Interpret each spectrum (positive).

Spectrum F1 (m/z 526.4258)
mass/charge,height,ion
83.085,2,
85.101,24,C6H13+
87.043,4,
89.059,100,
97.100,3,
99.116,4,
107.069,3,
111.116,3,
113.131,3,
117.090,5,C6H13O2+
125.131,1,
127.147,2,
130.085,1,
131.069,1,
133.085,69,
177.111,21,
183.209,5,C13H27+
195.121,1,
221.136,4,
239.147,4,
271.261,4,
283.172,3,
315.286,4,
327.198,14,C14H31O8+
447.343,3,
465.374,1,
509.400,12,C27H57O8+ loss of NH3
526.424,2,C27H60NO8+ precursor
Assignment: C27H60NO8+; most likely C27H56O8 as [M+NH4]+. No structure assigned. Retention 354 s.
Structure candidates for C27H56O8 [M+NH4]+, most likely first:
  0.19 CCCCCCCCCCCCCOCCOCCOCCOCCOCCOCCOCCO
  0.10 CCCCCCCCCCCC(C)OCCOCCOCCOCCOCCOCCOCCO (in silico)
  0.71 other

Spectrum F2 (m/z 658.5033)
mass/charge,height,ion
85.101,10,C6H13+
87.043,8,C4H7O2+
89.059,100,C4H9O2+
99.116,1,C7H15+
107.069,2,C4H11O3+
111.116,1,C8H15+
113.131,1,C8H17+
117.090,4,C6H13O2+
131.069,3,C6H11O3+
133.085,68,C6H13O3+
175.095,2,C8H15O4+
177.111,22,C8H17O4+
183.209,2,
221.137,3,C10H21O5+
239.146,1,C10H23O6+
271.260,1,C17H35O2+
283.172,2,C12H27O7+
315.287,2,C19H39O3+
327.199,1,C14H31O8+
371.225,1,
415.250,1,C18H39O10+
447.345,2,
459.276,10,
641.474,2,
658.504,3,C33H72NO11+ precursor
Assignment: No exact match. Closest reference: Polidocanol, CCCCCCCCCCCCOCCOCCOCCOCCOCCOCCOCCOCCOCCO ([M+NH4]+ 600.4681), shifted by +58.0419 (+C3H6O). That gives C33H68O11 ([M+NH4]+). Treat the relationship as a lead only. Retention 356 s.

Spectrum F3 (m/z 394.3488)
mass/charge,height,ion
83.085,1,
85.101,26,C6H13+
87.043,1,
89.059,100,
97.100,2,
99.116,3,
107.069,9,C4H11O3+
111.116,2,
113.131,2,
127.147,1,
130.085,1,
133.085,54,
151.095,9,C6H15O4+
177.111,12,
183.209,2,
195.121,71,C8H19O5+
271.261,2,
377.323,40,C21H45O5+ loss of NH3
Assignment: C21H48NO5+; most likely C21H44O5 as [M+NH4]+. No structure assigned. Retention 358 s.
Structure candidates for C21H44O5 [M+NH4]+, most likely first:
  0.13 2-[2-[2-(2-tridecoxyethoxy)ethoxy]ethoxy]ethanol, CCCCCCCCCCCCCOCCOCCOCCOCCO
  0.06 2-[2-[2-(2-tridecan-7-yloxyethoxy)ethoxy]ethoxy]ethanol, CCCCCCC(CCCCCC)OCCOCCOCCOCCO
  0.04 CCCCCCCCCCCC(C)OCCOCCOCCOCCO (in silico)
  0.77 other

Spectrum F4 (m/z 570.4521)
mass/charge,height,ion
85.101,12,C6H13+
87.043,5,C4H7O2+
89.059,100,C4H9O2+
97.100,2,
99.116,2,
107.069,2,
111.116,1,
117.090,3,
131.069,2,
133.085,70,C6H13O3+
177.111,22,C8H17O4+
181.095,17,
183.209,2,
219.172,3,
221.136,3,
237.158,12,
239.147,2,
271.260,3,
283.172,4,
315.286,2,
327.198,2,
329.146,8,
371.224,17,C16H35O9+
385.209,8,
441.271,10,
447.343,3,
553.426,5,C29H61O9+ loss of NH3
570.453,2,C29H64NO9+ precursor
Assignment: C29H64NO9+; most likely C29H60O9 as [M+NH4]+. No structure assigned. Class: Organooxygen compounds. Retention 358 s.
Structure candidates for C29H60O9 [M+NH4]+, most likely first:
  0.26 CCCCCCCCCCCC(C)OCCOCCOCCOCCOCCOCCOCCOCCO
  0.14 CCCCCCCCCCCCCOCCOCCOCCOCCOCCOCCOCCOCCO
  0.04 CCCCCCCCCCC(CC)OCCOCCOCCOCCOCCOCCOCCOCCO (in silico)
  0.03 CCCCCCC(CCCCCC)OCCOCCOCCOCCOCCOCCOCCOCCO (in silico)
  0.53 other

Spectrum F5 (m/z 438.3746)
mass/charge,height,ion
83.085,2,
85.101,18,C6H13+
87.043,2,
89.059,100,
97.100,1,
99.116,2,
107.069,3,
111.116,2,
113.131,2,
117.090,1,
127.147,1,
133.085,75,
151.095,7,C6H15O4+
177.111,13,
183.209,2,
195.121,5,C8H19O5+
221.136,1,
239.147,59,C10H23O6+
421.349,18,C23H49O6+ loss of NH3
Assignment: C23H52NO6+; most likely C23H48O6 as [M+NH4]+. No structure assigned. Retention 359 s.
Structure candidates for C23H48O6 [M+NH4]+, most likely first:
  0.30 2-[2-[2-[2-(2-tridecoxyethoxy)ethoxy]ethoxy]ethoxy]ethanol, CCCCCCCCCCCCCOCCOCCOCCOCCOCCO
  0.70 other

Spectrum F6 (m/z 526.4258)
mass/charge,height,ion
85.101,9,C6H13+
87.043,3,
89.059,100,
97.100,1,
99.116,1,
107.069,3,
113.131,1,
117.090,2,
131.069,1,
133.085,74,
177.111,21,
183.209,2,
195.121,2,
221.137,3,
239.147,4,C10H23O6+
271.261,1,
283.173,4,
315.286,1,
327.198,34,C14H31O8+
447.343,2,
509.400,5,C27H57O8+ loss of NH3
Assignment: C27H60NO8+; most likely C27H56O8 as [M+NH4]+. No structure assigned. Retention 360 s.
Structure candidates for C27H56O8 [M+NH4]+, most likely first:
  0.19 CCCCCCCCCCCCCOCCOCCOCCOCCOCCOCCOCCO
  0.10 CCCCCCCCCCCC(C)OCCOCCOCCOCCOCCOCCOCCO (in silico)
  0.71 other

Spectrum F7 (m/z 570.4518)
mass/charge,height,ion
83.085,2,C6H11+
85.101,15,C6H13+
87.043,5,C4H7O2+
89.059,100,C4H9O2+
97.100,4,C7H13+
99.116,2,C7H15+
107.069,3,C4H11O3+
111.116,3,C8H15+
113.131,3,C8H17+
117.090,5,C6H13O2+
130.085,1,
131.069,2,C6H11O3+
133.085,58,C6H13O3+
177.110,18,C8H17O4+
183.209,3,C13H27+
221.136,3,C10H21O5+
227.235,2,C15H31O+
239.147,1,C10H23O6+
271.260,4,C17H35O2+
283.172,3,C12H27O7+
315.286,3,
327.198,3,C14H31O8+
371.224,9,
447.344,3,
448.345,1,
553.426,7,C29H61O9+ loss of NH3
570.455,2,C29H64NO9+ precursor
Assignment: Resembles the [M+NH4]+ spectrum of Polidocanol (CCCCCCCCCCCCOCCOCCOCCOCCOCCOCCOCCOCCOCCO, m/z 600.4681); the precursor differs by -CH2O. So [M+NH4]+ of C29H60O9. The formula is firmer than the structure. Retention 364 s.

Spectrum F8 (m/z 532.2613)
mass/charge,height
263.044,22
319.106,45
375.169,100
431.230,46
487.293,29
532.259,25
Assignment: Unassigned. Retention 367 s.

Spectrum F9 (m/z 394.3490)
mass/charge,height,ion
81.069,2,
83.085,2,
85.101,10,C6H13+
87.043,2,
89.059,100,
95.085,2,
97.100,2,
107.069,8,C4H11O3+
109.100,2,
133.085,47,
151.095,9,C6H15O4+
177.111,12,
195.121,70,C8H19O5+
271.260,2,
349.251,3,
377.323,31,C21H45O5+ loss of NH3
Assignment: C21H48NO5+; most likely C21H44O5 as [M+NH4]+. No structure assigned. Retention 369 s.
Structure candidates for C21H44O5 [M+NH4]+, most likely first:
  0.13 2-[2-[2-(2-tridecoxyethoxy)ethoxy]ethoxy]ethanol, CCCCCCCCCCCCCOCCOCCOCCOCCO
  0.06 2-[2-[2-(2-tridecan-7-yloxyethoxy)ethoxy]ethoxy]ethanol, CCCCCCC(CCCCCC)OCCOCCOCCOCCO
  0.04 CCCCCCCCCCCC(C)OCCOCCOCCOCCO (in silico)
  0.77 other

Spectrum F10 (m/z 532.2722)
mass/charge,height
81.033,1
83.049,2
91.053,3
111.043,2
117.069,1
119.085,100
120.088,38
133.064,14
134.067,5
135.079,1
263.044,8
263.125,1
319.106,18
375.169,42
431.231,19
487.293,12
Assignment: Not annotated. Retention 389 s.

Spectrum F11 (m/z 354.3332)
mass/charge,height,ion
81.069,40,C6H9+
83.085,93,C6H11+
85.101,15,C6H13+
93.069,10,C7H9+
95.085,44,C7H11+
97.100,100,C7H13+
107.085,14,C8H11+
109.100,31,C8H13+
111.116,56,C8H15+
119.084,12,
121.100,18,C9H13+
123.116,20,C9H15+
125.131,18,C9H17+
133.100,18,
135.116,19,C10H15+
137.131,9,
139.110,9,C9H15O+
147.115,17,
149.131,13,C11H17+
161.131,15,
165.126,10,C11H17O+
175.147,12,
179.141,10,C12H19O+
189.162,11,
301.286,10,
319.296,21,C22H39O+ loss of H2O + NH3
337.307,9,C22H41O2+ loss of NH3
354.334,21,C22H44NO2+ precursor
Assignment: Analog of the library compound (NCCCCCCCCCCCCCCCC(=O)C1CCCCC1); mass difference +15.9949, +O. Ion C22H44NO2+, neutral C22H43NO2. The formula is firmer than the structure. Retention 392 s.

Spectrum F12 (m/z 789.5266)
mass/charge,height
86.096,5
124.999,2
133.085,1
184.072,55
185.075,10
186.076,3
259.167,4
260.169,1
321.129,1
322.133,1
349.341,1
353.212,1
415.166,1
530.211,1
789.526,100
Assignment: No annotation. Retention 400 s.

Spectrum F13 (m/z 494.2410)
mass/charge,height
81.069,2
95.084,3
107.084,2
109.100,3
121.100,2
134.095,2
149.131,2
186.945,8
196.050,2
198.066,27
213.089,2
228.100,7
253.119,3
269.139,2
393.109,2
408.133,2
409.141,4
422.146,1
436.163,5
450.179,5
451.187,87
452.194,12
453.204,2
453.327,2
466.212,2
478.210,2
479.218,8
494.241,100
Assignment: Unassigned. Retention 405 s.

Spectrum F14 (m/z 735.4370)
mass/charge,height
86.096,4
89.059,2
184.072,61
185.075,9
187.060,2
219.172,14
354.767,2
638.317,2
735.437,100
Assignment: No annotation. Retention 414 s.

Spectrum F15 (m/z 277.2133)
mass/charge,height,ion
79.054,41,C6H7+
81.069,37,C6H9+
83.085,11,C6H11+
91.053,28,C7H7+
93.069,100,C7H9+
95.085,28,C7H11+
105.069,27,C8H9+
107.085,46,C8H11+
109.100,14,C8H13+
117.069,7,C9H9+
119.085,25,C9H11+
121.100,37,C9H13+
131.085,10,C10H11+
133.100,25,C10H13+
135.116,25,C10H15+
145.100,9,C11H13+
147.115,31,C11H15+
149.131,27,C11H17+
161.131,21,C12H17+
163.147,18,C12H19+
171.115,11,
175.110,8,C12H15O+
175.147,10,C13H19+
185.130,7,
189.126,7,C13H17O+ loss of C5H12O
207.136,12,C13H19O2+ loss of C5H10
221.152,10,
277.213,63,C18H29O2+ precursor
Assignment: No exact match. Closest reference: FA 17:2;O ([M+H-H2O]+ 265.2162), shifted by +12.0000 (+C). Ion formula C18H29O2+. The formula is firmer than the structure. Retention 417 s.

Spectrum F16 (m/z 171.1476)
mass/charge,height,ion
81.069,1,
83.085,11,C6H11+ loss of C3H8N2O
84.080,1,
89.070,66,C3H9N2O+ loss of C6H10
90.947,2,
100.111,19,C6H14N+ loss of C3H5NO
107.078,1,
107.084,1,
108.919,1,
109.100,1,
129.101,1,
129.958,1,
147.927,1,
147.968,5,
171.148,100,C9H19N2O+ precursor
Assignment: C9H19N2O+; most likely C9H18N2O as [M+H]+. No structure assigned. Retention 420 s.
Structure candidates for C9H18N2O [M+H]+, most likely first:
  0.24 1-Cyclohexyl-3-ethylurea, CCNC(=O)NC1CCCCC1
  0.07 2-amino-N-cyclohexylpropanamide, CC(N)C(=O)NC1CCCCC1
  0.69 other

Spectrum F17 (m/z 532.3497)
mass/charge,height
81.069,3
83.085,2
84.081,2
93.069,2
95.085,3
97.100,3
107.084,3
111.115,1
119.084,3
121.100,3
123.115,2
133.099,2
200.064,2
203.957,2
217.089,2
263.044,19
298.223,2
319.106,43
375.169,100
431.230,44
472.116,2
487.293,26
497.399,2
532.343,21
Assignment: No confident match or formula. Retention 423 s.

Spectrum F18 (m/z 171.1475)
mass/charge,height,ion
83.085,10,C6H11+ loss of C3H8N2O
89.070,65,C3H9N2O+ loss of C6H10
90.947,2,
100.111,22,C6H14N+ loss of C3H5NO
111.080,1,
112.074,1,
124.952,1,
126.054,1,
128.142,1,
130.015,1,
131.878,1,
147.944,1,
147.968,5,
153.090,1,
156.092,1,
171.148,100,C9H19N2O+ precursor
Assignment: C9H19N2O+; most likely C9H18N2O as [M+H]+. No structure assigned. Retention 435 s.
Structure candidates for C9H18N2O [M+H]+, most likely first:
  0.24 1-Cyclohexyl-3-ethylurea, CCNC(=O)NC1CCCCC1
  0.07 2-amino-N-cyclohexylpropanamide, CC(N)C(=O)NC1CCCCC1
  0.69 other

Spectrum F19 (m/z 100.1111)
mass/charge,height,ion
82.065,6,
83.060,4,
83.085,38,C6H11+ loss of NH3
100.111,100,C6H14N+ precursor
Assignment: Composition C6H14N+; not identified further. Retention 438 s.

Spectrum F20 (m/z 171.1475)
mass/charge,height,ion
83.085,11,C6H11+ loss of C3H8N2O
89.070,65,C3H9N2O+ loss of C6H10
90.947,2,
99.947,1,
100.111,23,C6H14N+ loss of C3H5NO
107.084,1,
109.100,1,
112.075,1,
130.016,1,
147.944,1,
147.967,5,
165.977,1,
171.148,100,C9H19N2O+ precursor
Assignment: C9H19N2O+; most likely C9H18N2O as [M+H]+. No structure assigned. Retention 443 s.
Structure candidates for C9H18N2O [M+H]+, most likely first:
  0.24 1-Cyclohexyl-3-ethylurea, CCNC(=O)NC1CCCCC1
  0.07 2-amino-N-cyclohexylpropanamide, CC(N)C(=O)NC1CCCCC1
  0.69 other

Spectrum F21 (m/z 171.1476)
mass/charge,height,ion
83.085,10,C6H11+ loss of C3H8N2O
89.070,64,C3H9N2O+ loss of C6H10
90.947,2,
100.111,25,C6H14N+ loss of C3H5NO
129.957,2,
147.944,1,
147.968,9,
164.187,1,
165.978,1,
167.209,1,
171.148,100,C9H19N2O+ precursor
Assignment: C9H19N2O+; most likely C9H18N2O as [M+H]+. No structure assigned. Retention 448 s.
Structure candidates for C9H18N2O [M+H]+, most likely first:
  0.24 1-Cyclohexyl-3-ethylurea, CCNC(=O)NC1CCCCC1
  0.07 2-amino-N-cyclohexylpropanamide, CC(N)C(=O)NC1CCCCC1
  0.69 other

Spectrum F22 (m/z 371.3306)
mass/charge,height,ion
77.005,6,C2H5OS+
79.053,1,C6H7+
81.069,5,C6H9+
83.085,12,C6H11+
85.101,5,C6H13+
87.026,7,C4H7S+
91.020,1,C3H7OS+
95.085,6,C7H11+
97.100,15,C7H13+
101.041,1,C5H9S+
109.100,2,C8H13+
111.116,4,C8H15+
123.116,1,C9H15+
245.190,1,
259.007,1,
302.949,1,
345.782,1,
353.320,2,C23H45S+ loss of H2O
371.331,100,C23H47OS+ precursor
Assignment: Tentative composition C23H47OS+. Retention 460 s.

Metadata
Source: Homo sapiens
Acquired on: Q Exactive
This injection: method: C18 reverse phase, ESI positive, Q Exactive; material: tooth powder; clinical group: no disease reported; extract: methanol-water (1:1)
Title: phase2 1000 teeth
